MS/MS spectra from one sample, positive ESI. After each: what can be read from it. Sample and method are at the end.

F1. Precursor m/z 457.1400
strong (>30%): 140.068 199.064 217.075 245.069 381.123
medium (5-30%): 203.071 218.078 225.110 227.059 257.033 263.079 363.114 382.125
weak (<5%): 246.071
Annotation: Not annotated. Retention time: 53 s.

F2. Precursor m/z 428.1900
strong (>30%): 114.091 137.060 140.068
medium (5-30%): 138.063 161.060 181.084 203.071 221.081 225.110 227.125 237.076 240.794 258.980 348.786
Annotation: No confident match or formula. Retention time: 63 s.

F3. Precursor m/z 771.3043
strong (>30%): 397.147
medium (5-30%): 185.081 [C9H13O4+] 398.149
weak (<5%): 167.070 235.094 397.198
Annotation: The ion is C34H52NaO18+. Retention time: 98 s.

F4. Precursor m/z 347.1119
strong (>30%): 137.060 [C8H9O2+] 147.044 [C9H7O2+] 149.060 [C9H9O2+] 167.070 [C9H11O3+] 175.075 [C11H11O2+] 181.086 [C10H13O3+] 193.049 [C10H9O4+] 209.117 299.091 [C17H15O5+]
medium (5-30%): 121.065 [C8H9O+] 125.060 [C7H9O2+] 150.068 [C9H10O2+•] 295.190 329.102 [C18H17O6+]
Annotation: Likely formula C18H18O7 ([M+H]+, ion C18H19O7+). Retention time: 112 s.

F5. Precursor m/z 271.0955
strong (>30%): 165.070 [C13H9+] 183.081 [C13H11O+] 193.066 [C14H9O+] 211.076 [C14H11O2+] 221.060 [C15H9O2+]
medium (5-30%): 91.054 [C7H7+] 99.044 [C5H7O2+] 109.065 [C7H9O+] 119.049 [C8H7O+] 125.060 [C7H9O2+] 135.081 153.070 [C12H9+] 155.086 [C12H11+] 212.081
Annotation: Likely formula C16H14O4 ([M+H]+, ion C16H15O4+). Likely class: Stilbenes. Retention time: 114 s.
Structure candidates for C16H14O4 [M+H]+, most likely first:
  COc1cc(C=Cc2ccc(O)c(C=O)c2)ccc1O: 0.12
  COc1cc(C=Cc2ccc(O)cc2)cc(C=O)c1O (in silico): 0.05
  something else: 0.83

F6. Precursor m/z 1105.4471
strong (>30%): 249.112 [C14H17O4+]
medium (5-30%): 211.169 [C13H23O2+] 250.115 267.122 [C14H19O5+]
weak (<5%): 135.117 193.159
Annotation: The ion is C54H73O24+. Likely class: Lignan glycosides. Retention time: 124 s.
Structure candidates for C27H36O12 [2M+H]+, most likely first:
  Lyoniside, COc1cc(C2c3c(cc(OC)c(O)c3OC)CC(CO)C2COC2OCC(O)C(O)C2O)cc(OC)c1O: 0.30
  COc1cc(C2c3c(cc(OC)c(OC4OCC(O)C(O)C4O)c3OC)CC(CO)C2CO)cc(OC)c1O: 0.12
  COc1cc(C2c3c(cc(OC)c(O)c3OC)CC(COC3C(O)OCC(O)C3O)C2CO)cc(OC)c1O: 0.04
  something else: 0.54

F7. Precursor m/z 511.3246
strong (>30%): 267.156 [C13H24NaO4+]
medium (5-30%): 137.060 [C8H9O2+] 167.070 [C9H11O3+] 181.050 [C9H9O4+] 268.160
Annotation: The ion is C26H48NaO8+. Retention time: 131 s.

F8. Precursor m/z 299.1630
strong (>30%): 107.049 [C7H7O+]
medium (5-30%): 108.052 133.065 [C9H9O+] 134.068 183.102 [C10H15O3+] 187.112 [C13H15O+]
weak (<5%): 99.044 [C5H7O2+] 147.081 165.091 207.102
Annotation: The ion is C19H23O3+. Retention time: 137 s.

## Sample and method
Source: Homo sapiens
Instrument: Q Exactive
Material: oral cavity swab
Time: day 1
Method: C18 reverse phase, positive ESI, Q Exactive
Extract: ethanol-water (9:1)
